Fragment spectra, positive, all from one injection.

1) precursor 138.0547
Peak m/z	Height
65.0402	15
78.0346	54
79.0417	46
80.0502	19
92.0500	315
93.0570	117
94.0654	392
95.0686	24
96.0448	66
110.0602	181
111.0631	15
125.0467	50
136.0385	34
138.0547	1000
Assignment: Ion formula C7H8NO2+; adduct and structure open. Class: Pyridines and derivatives. RT = 15 s.
Peaks: 138.0547 C7H8NO2+ (precursor); 125.0467 C6H7NO2+•; 110.0602 C6H8NO+; 96.0448 C5H6NO+; 94.0654 C6H8N+; 93.0570 C6H7N+•; 92.0500 C6H6N+; 80.0502 C5H6N+; 79.0417 C5H5N+•; 78.0346 C5H4N+

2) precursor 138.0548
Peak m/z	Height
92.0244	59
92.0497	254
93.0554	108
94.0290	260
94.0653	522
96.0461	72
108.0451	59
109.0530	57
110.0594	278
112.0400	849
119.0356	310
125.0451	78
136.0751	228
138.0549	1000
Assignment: Ion formula C7H8NO2+; adduct and structure open. Class: Pyridines and derivatives. RT = 20 s.
Peaks: 138.0549 C7H8NO2+ (precursor); 119.0356 C7H5NO+•; 112.0400 C5H6NO2+; 110.0594 C6H8NO+; 108.0451 C6H6NO+; 94.0653 C6H8N+; 94.0290 C5H4NO+; 92.0497 C6H6N+

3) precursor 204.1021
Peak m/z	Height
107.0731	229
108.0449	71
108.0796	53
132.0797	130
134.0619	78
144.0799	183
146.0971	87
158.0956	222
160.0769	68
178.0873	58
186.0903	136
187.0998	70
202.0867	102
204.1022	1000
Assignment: Ion formula C12H14NO2+; adduct and structure open. RT = 23 s.
Peaks: 204.1022 C12H14NO2+ (precursor); 187.0998 C12H13NO+•; 186.0903 C12H12NO+; 158.0956 C11H12N+; 146.0971 C10H12N+; 144.0799 C10H10N+; 108.0449 C6H6NO+; 107.0731 C7H9N+•
Candidates for C12H13NO2 [M+H]+, with the chance of each: Cc1ccc(Cc2ccc(CO)o2)cn1 (in silico), p=0.11; something else, p=0.89

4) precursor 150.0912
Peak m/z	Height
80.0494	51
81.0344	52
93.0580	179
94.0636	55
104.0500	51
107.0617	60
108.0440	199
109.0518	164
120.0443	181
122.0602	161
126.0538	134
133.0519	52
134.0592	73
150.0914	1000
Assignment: Ion formula C9H12NO+; adduct and structure open. RT = 25 s.
Peaks: 150.0914 C9H12NO+ (precursor); 134.0592 C8H8NO+; 122.0602 C7H8NO+; 120.0443 C7H6NO+; 109.0518 C6H7NO+•; 108.0440 C6H6NO+; 104.0500 C7H6N+; 93.0580 C6H7N+•; 81.0344 C5H5O+; 80.0494 C5H6N+

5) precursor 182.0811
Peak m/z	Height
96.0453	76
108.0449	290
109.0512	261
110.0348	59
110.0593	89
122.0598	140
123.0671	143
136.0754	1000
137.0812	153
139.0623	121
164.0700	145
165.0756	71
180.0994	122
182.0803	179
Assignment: C9H12NO3+; most likely C9H11NO3 as [M+H]+. No structure assigned. RT = 25 s.
Peaks: 182.0803 C9H12NO3+ (precursor); 164.0700 C9H10NO2+; 139.0623 C7H9NO2+•; 136.0754 C8H10NO+; 123.0671 C7H9NO+•; 122.0598 C7H8NO+; 110.0593 C6H8NO+; 109.0512 C6H7NO+•; 108.0449 C6H6NO+; 96.0453 C5H6NO+

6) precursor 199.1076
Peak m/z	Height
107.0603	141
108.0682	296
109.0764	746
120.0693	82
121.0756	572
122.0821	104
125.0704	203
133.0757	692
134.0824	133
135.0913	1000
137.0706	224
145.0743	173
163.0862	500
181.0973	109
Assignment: C9H15N2O3+; most likely C9H14N2O3 as [M+H]+. No structure assigned. Class: Diazines. RT = 28 s.
Peaks: 181.0973 C9H13N2O2+; 163.0862 C9H11N2O+; 137.0706 C7H9N2O+; 135.0913 C8H11N2+; 133.0757 C8H9N2+; 125.0704 C6H9N2O+; 122.0821 C4H12NO3+; 121.0756 C7H9N2+; 109.0764 C6H9N2+; 108.0682 C6H8N2+•; 107.0603 C6H7N2+
Candidates for C9H14N2O3 [M+H]+, with the chance of each: 2-Methyl-3-(2',3',4'-trihydroxybutyl)pyrazine, Cc1nccnc1CC(O)C(O)CO, p=0.36; 4-(6-methylpyrazin-2-yl)butane-1,2,3-triol, Cc1cncc(CC(O)C(O)CO)n1, p=0.17; something else, p=0.47

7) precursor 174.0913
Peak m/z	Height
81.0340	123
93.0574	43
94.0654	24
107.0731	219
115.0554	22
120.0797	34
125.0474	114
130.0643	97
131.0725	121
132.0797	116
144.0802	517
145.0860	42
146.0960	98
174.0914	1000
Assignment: Ion formula C11H12NO+; adduct and structure open. RT = 36 s.
Peaks: 174.0914 C11H12NO+ (precursor); 146.0960 C10H12N+; 144.0802 C10H10N+; 131.0725 C9H9N+•; 130.0643 C9H8N+; 120.0797 C8H10N+; 107.0731 C7H9N+•; 94.0654 C6H8N+; 81.0340 C5H5O+

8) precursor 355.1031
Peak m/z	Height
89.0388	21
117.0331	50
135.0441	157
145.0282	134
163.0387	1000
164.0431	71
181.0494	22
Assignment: [M+H]+, C16H18O9, O=C(C=Cc1ccc(O)c(O)c1)OC1CC(O)(C(=O)O)CC(O)C1O, Chlorogenic Acid [level 2] The spectrum does not separate it from Cryptochlorogenic acid (O=C(C=Cc1ccc(O)c(O)c1)OC1C(O)CC(O)(C(=O)O)CC1O). (Organic oxygen compounds > Organooxygen compounds). RT = 37 s.
Peaks: 163.0387 C9H7O3+; 145.0282 C9H5O2+; 135.0441 C8H7O2+; 117.0331 C8H5O+; 89.0388 C7H5+

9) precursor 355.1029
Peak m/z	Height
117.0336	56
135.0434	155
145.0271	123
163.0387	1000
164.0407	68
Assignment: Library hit: Chlorogenic Acid; C16H18O9; [M+H]+; C1(O)C(O)CC(O)(C(=O)O)CC1OC(=O)C=Cc1ccc(O)c(O)c1. The isomer Cryptochlorogenic acid (O=C(C=Cc1ccc(O)c(O)c1)OC1C(O)CC(O)(C(=O)O)CC1O) fits about as well. Belongs to Organooxygen compounds. RT = 38 s.
Peaks: 163.0387 C9H7O3+; 135.0434 C8H7O2+; 117.0336 C8H5O+

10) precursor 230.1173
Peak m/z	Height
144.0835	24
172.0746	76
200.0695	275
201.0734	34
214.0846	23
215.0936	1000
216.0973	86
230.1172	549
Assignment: C14H16NO2+; most likely C14H15NO2 as [M+H]+. No structure assigned. RT = 38 s.
Peaks: 230.1172 C14H16NO2+ (precursor); 215.0936 C13H13NO2+•; 200.0695 C12H10NO2+; 172.0746 C11H10NO+

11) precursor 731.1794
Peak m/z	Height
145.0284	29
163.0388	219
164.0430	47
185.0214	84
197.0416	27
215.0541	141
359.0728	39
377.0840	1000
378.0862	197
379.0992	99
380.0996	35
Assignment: Ion formula C32H36NaO18+; adduct and structure open. Class: Organooxygen compounds. RT = 50 s.
Peaks: 379.0992 C16H20NaO9+; 377.0840 C16H18NaO9+; 215.0541 C9H11O6+; 185.0214 C9H6NaO3+; 163.0388 C9H7O3+

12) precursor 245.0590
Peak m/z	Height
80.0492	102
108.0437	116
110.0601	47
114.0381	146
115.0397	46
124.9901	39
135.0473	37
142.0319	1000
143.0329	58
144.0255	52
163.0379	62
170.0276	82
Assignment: C9H13N2O4S+; most likely C9H12N2O4S as [M+H]+. No structure assigned. Class: Carboxylic acids and derivatives. RT = 53 s.
Peaks: 170.0276 C7H8NO2S+; 163.0379 C9H7O3+; 142.0319 C6H8NOS+; 114.0381 C5H8NS+; 110.0601 C6H8NO+; 108.0437 C6H6NO+; 80.0492 C5H6N+
Candidates for C9H12N2O4S [M+H]+, with the chance of each: O=C(O)CNC(=O)C1CSC2CCC(=O)N21 (in silico), p=0.10; O=C(O)CNC(=O)C12CCC(=O)N1CCS2 (in silico), p=0.05; something else, p=0.85

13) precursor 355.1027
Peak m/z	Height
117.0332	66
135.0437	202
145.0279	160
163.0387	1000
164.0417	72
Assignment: [M+H]+ of Chlorogenic Acid (C16H18O9); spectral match. O=C(C=Cc1ccc(O)c(O)c1)OC1CC(O)(C(=O)O)CC(O)C1O The isomer Cryptochlorogenic acid (O=C(C=Cc1ccc(O)c(O)c1)OC1C(O)CC(O)(C(=O)O)CC1O) fits about as well. Compound class: Organooxygen compounds. RT = 54 s.
Peaks: 163.0387 C9H7O3+; 145.0279 C9H5O2+; 135.0437 C8H7O2+; 117.0332 C8H5O+

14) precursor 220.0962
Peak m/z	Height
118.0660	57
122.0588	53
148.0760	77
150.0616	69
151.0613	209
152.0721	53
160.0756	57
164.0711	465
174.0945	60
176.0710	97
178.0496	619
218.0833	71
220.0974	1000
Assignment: Ion formula C12H14NO3+; adduct and structure open. RT = 56 s.
Peaks: 220.0974 C12H14NO3+ (precursor); 178.0496 C9H8NO3+; 176.0710 C10H10NO2+; 164.0711 C9H10NO2+; 160.0756 C10H10NO+; 148.0760 C9H10NO+; 118.0660 C8H8N+

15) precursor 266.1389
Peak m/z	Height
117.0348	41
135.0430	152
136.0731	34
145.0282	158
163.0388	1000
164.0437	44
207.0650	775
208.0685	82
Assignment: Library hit: Caffeoylcholine; C14H20NO4; [M]+; C[N+](C)(C)CCOC(=O)C=Cc1ccc(O)c(O)c1. RT = 59 s.
Peaks: 207.0650 C11H11O4+ (piece *CCOC(=O)C=Cc1ccc(O)c(O)c1); 163.0388 C9H7O3+ caffeoyl acylium; 145.0282 C9H5O2+; 135.0430 C8H7O2+ (piece *C=Cc1ccc(O)c(O)c1)

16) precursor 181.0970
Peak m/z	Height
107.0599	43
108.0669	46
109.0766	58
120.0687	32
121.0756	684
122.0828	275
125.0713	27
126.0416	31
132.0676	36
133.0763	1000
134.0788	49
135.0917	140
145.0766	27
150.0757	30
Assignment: Ion formula C9H13N2O2+; adduct and structure open. RT = 62 s.
Peaks: 135.0917 C8H11N2+; 133.0763 C8H9N2+; 122.0828 C7H10N2+•; 121.0756 C7H9N2+; 109.0766 C6H9N2+; 107.0599 C6H7N2+

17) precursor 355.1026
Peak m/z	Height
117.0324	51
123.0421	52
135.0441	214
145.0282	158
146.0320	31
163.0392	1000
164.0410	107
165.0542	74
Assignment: C16H18O9, seen as [M+H]+. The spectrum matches Chlorogenic Acid, O=C(C=Cc1ccc(O)c(O)c1)OC1CC(O)(C(=O)O)CC(O)C1O (MSI level 2). Ambiguous: Cryptochlorogenic acid (O=C(C=Cc1ccc(O)c(O)c1)OC1C(O)CC(O)(C(=O)O)CC1O) fits too. Belongs to Organic oxygen compounds / Organooxygen compounds. RT = 87 s.
Peaks: 163.0392 C9H7O3+; 145.0282 C9H5O2+; 135.0441 C8H7O2+

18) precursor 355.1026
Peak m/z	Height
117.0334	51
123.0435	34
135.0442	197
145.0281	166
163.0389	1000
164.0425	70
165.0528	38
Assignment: Chlorogenic Acid, C16H18O9, [M+H]+, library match (level 2). SMILES c1(C=CC(=O)OC2CC(O)(C(=O)O)CC(O)C2O)ccc(O)c(O)c1 Could also be Cryptochlorogenic acid (O=C(C=Cc1ccc(O)c(O)c1)OC1C(O)CC(O)(C(=O)O)CC1O). (Organooxygen compounds). RT = 89 s.
Peaks: 163.0389 C9H7O3+; 145.0281 C9H5O2+; 135.0442 C8H7O2+; 117.0334 C8H5O+

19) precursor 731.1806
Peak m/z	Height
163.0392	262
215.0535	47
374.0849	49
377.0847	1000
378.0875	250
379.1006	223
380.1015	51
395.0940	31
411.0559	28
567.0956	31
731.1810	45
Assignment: Ion formula C32H36NaO18+; adduct and structure open. Class: Organooxygen compounds. RT = 90 s.
Peaks: 731.1810 C32H36NaO18+ (precursor); 215.0535 C7H12NaO6+; 163.0392 C9H7O3+

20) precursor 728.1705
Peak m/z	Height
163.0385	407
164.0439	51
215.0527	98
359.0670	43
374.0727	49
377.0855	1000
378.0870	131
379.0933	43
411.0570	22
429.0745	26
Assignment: Unknown. RT = 94 s

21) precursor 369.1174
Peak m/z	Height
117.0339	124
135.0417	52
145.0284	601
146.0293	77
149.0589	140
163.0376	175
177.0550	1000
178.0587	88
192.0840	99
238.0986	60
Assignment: [M+H]+ of C17H20O9: 3-O-Feruloylquinic acid, COc1cc(C=CC(=O)OC2CC(O)(C(=O)O)CC(O)C2O)ccc1O, or an isomer much like it. Class: Organooxygen compounds. RT = 105 s.
Peaks: 177.0550 C10H9O3+; 149.0589 C9H9O2+; 145.0284 C9H5O2+; 117.0339 C8H5O+
Candidates for C17H20O9 [M+H]+, with the chance of each: 3-O-Feruloylquinic acid, COc1cc(C=CC(=O)OC2CC(O)(C(=O)O)CC(O)C2O)ccc1O, p=0.38; COc1ccc(C=CC(=O)OC2CC(O)(C(=O)O)CC(O)C2O)cc1O, p=0.08; 4-Feruloylquinic acid, COc1cc(C=CC(=O)OC2C(O)CC(O)(C(=O)O)CC2O)ccc1O, p=0.04; something else, p=0.50

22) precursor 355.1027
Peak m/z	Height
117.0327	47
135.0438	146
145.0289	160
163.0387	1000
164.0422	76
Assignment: C16H18O9, seen as [M+H]+. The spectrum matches Chlorogenic Acid, O=C(C=Cc1ccc(O)c(O)c1)OC1CC(O)(C(=O)O)CC(O)C1O (MSI level 2). Ambiguous: Cryptochlorogenic acid (O=C(C=Cc1ccc(O)c(O)c1)OC1C(O)CC(O)(C(=O)O)CC1O) fits too. Belongs to Organic oxygen compounds > Organooxygen compounds. RT = 120 s.
Peaks: 163.0387 C9H7O3+; 145.0289 C9H5O2+; 135.0438 C8H7O2+; 117.0327 C8H5O+

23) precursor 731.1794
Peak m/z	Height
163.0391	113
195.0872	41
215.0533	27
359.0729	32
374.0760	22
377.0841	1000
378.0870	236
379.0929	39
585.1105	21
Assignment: Ion formula C32H36NaO18+; adduct and structure open. Class: Organooxygen compounds. RT = 120 s.
Peaks: 377.0841 C16H18NaO9+; 163.0391 C9H7O3+

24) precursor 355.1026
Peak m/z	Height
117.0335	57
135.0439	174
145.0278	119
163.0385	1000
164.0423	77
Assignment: Neutral formula C16H18O9 ([M+H]+); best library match Chlorogenic Acid, SMILES O=C(C=Cc1ccc(O)c(O)c1)OC1CC(O)(C(=O)O)CC(O)C1O. Ambiguous: Cryptochlorogenic acid (O=C(C=Cc1ccc(O)c(O)c1)OC1C(O)CC(O)(C(=O)O)CC1O) fits too. Class: Organooxygen compounds. RT = 121 s.
Peaks: 163.0385 C9H7O3+; 145.0278 C9H5O2+; 135.0439 C8H7O2+; 117.0335 C8H5O+

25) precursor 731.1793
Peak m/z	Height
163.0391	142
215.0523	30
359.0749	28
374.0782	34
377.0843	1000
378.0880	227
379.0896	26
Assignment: Ion formula C32H36NaO18+; adduct and structure open. Class: Organooxygen compounds. RT = 122 s.
Peaks: 377.0843 C16H18NaO9+; 163.0391 C9H7O3+

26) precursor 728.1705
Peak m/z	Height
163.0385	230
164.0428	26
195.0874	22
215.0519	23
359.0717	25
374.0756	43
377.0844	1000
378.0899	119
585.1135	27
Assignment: Unknown. RT = 127 s

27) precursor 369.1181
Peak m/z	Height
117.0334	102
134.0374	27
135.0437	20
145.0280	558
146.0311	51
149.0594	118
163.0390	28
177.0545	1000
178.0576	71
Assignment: [M+H]+ of C17H20O9: 3-O-Feruloylquinic acid, COc1cc(C=CC(=O)OC2CC(O)(C(=O)O)CC(O)C2O)ccc1O, or an isomer much like it. Class: Organooxygen compounds. RT = 138 s.
Peaks: 177.0545 C10H9O3+; 149.0594 C9H9O2+; 145.0280 C9H5O2+; 117.0334 C8H5O+
Candidates for C17H20O9 [M+H]+, with the chance of each: 3-O-Feruloylquinic acid, COc1cc(C=CC(=O)OC2CC(O)(C(=O)O)CC(O)C2O)ccc1O, p=0.38; COc1ccc(C=CC(=O)OC2CC(O)(C(=O)O)CC(O)C2O)cc1O, p=0.08; 4-Feruloylquinic acid, COc1cc(C=CC(=O)OC2C(O)CC(O)(C(=O)O)CC2O)ccc1O, p=0.04; something else, p=0.50

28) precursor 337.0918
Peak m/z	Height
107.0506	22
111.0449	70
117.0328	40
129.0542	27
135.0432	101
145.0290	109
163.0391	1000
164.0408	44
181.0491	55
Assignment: C16H17O8+; most likely C16H16O8 as [M+H]+. No structure assigned. Class: Cinnamic acids and derivatives. RT = 160 s.
Peaks: 181.0491 C9H9O4+; 163.0391 C9H7O3+; 145.0290 C9H5O2+; 135.0432 C8H7O2+; 117.0328 C8H5O+; 111.0449 C6H7O2+
Candidates for C16H16O8 [M+H]+, with the chance of each: Dactylifric acid, O=C(C=Cc1ccc(O)c(O)c1)OC1C=C(C(=O)O)CC(O)C1O, p=0.14; 3-Caffeoylquinic acid lactone, O=C(C=Cc1ccc(O)c(O)c1)OC1CC2(O)CC(OC2=O)C1O, p=0.09; 4-o-caffeoylshikimic acid, O=C(C=Cc1ccc(O)c(O)c1)OC1C(O)C=C(C(=O)O)CC1O, p=0.07; O=C(C=Cc1ccc(O)c(O)c1)OC12CC(O)C(O)C(C1)OC2=O, p=0.05; something else, p=0.65

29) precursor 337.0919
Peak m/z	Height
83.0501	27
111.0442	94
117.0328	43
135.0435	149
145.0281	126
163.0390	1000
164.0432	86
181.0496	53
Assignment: C16H17O8+; most likely C16H16O8 as [M+H]+. No structure assigned. Class: Cinnamic acids and derivatives. RT = 165 s.
Peaks: 181.0496 C9H9O4+; 163.0390 C9H7O3+; 145.0281 C9H5O2+; 135.0435 C8H7O2+; 117.0328 C8H5O+; 111.0442 C6H7O2+
Candidates for C16H16O8 [M+H]+, with the chance of each: Dactylifric acid, O=C(C=Cc1ccc(O)c(O)c1)OC1C=C(C(=O)O)CC(O)C1O, p=0.14; 3-Caffeoylquinic acid lactone, O=C(C=Cc1ccc(O)c(O)c1)OC1CC2(O)CC(OC2=O)C1O, p=0.09; 4-o-caffeoylshikimic acid, O=C(C=Cc1ccc(O)c(O)c1)OC1C(O)C=C(C(=O)O)CC1O, p=0.07; O=C(C=Cc1ccc(O)c(O)c1)OC12CC(O)C(O)C(C1)OC2=O, p=0.05; something else, p=0.65

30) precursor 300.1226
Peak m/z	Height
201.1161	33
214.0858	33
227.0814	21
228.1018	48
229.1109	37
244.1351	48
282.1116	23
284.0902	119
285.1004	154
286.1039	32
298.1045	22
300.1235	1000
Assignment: Ion formula C17H18NO4+; adduct and structure open. RT = 181 s.
Peaks: 300.1235 C17H18NO4+ (precursor); 285.1004 C16H15NO4+•; 284.0902 C16H14NO4+; 282.1116 C17H16NO3+; 228.1018 C14H14NO2+; 214.0858 C13H12NO2+

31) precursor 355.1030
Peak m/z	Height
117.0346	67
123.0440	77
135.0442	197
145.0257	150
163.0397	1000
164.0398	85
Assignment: [M+H]+, C16H18O9, OC1CC(O)(C(=O)O)CC(OC(=O)C=Cc2ccc(O)c(O)c2)C1O, Chlorogenic Acid [level 2] The spectrum does not separate it from Cryptochlorogenic acid (O=C(C=Cc1ccc(O)c(O)c1)OC1C(O)CC(O)(C(=O)O)CC1O). (Organooxygen compounds). RT = 188 s.
Peaks: 163.0397 C9H7O3+; 135.0442 C8H7O2+

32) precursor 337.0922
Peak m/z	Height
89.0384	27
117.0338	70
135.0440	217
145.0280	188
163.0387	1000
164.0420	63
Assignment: C16H17O8+; most likely C16H16O8 as [M+H]+. No structure assigned. Class: Cinnamic acids and derivatives. RT = 198 s.
Peaks: 163.0387 C9H7O3+; 145.0280 C9H5O2+; 135.0440 C8H7O2+; 117.0338 C8H5O+
Candidates for C16H16O8 [M+H]+, with the chance of each: Dactylifric acid, O=C(C=Cc1ccc(O)c(O)c1)OC1C=C(C(=O)O)CC(O)C1O, p=0.14; 3-Caffeoylquinic acid lactone, O=C(C=Cc1ccc(O)c(O)c1)OC1CC2(O)CC(OC2=O)C1O, p=0.09; 4-o-caffeoylshikimic acid, O=C(C=Cc1ccc(O)c(O)c1)OC1C(O)C=C(C(=O)O)CC1O, p=0.07; O=C(C=Cc1ccc(O)c(O)c1)OC12CC(O)C(O)C(C1)OC2=O, p=0.05; something else, p=0.65

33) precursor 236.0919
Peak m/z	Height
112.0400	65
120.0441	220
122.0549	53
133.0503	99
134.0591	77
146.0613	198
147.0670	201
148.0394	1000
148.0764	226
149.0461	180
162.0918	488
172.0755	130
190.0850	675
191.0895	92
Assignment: C12H14NO4+; most likely C12H13NO4 as [M+H]+. No structure assigned. RT = 198 s.
Peaks: 172.0755 C11H10NO+; 162.0918 C10H12NO+; 149.0461 C8H7NO2+•; 148.0764 C9H10NO+; 148.0394 C8H6NO2+; 147.0670 C9H9NO+•; 134.0591 C8H8NO+; 133.0503 C5H9O4+; 120.0441 C7H6NO+; 112.0400 C5H6NO2+

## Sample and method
Source given for the study: food metagenome
Acquired on: maXis
Method: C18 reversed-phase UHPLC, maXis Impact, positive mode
Extract: ethanol
Material: coffee
Project: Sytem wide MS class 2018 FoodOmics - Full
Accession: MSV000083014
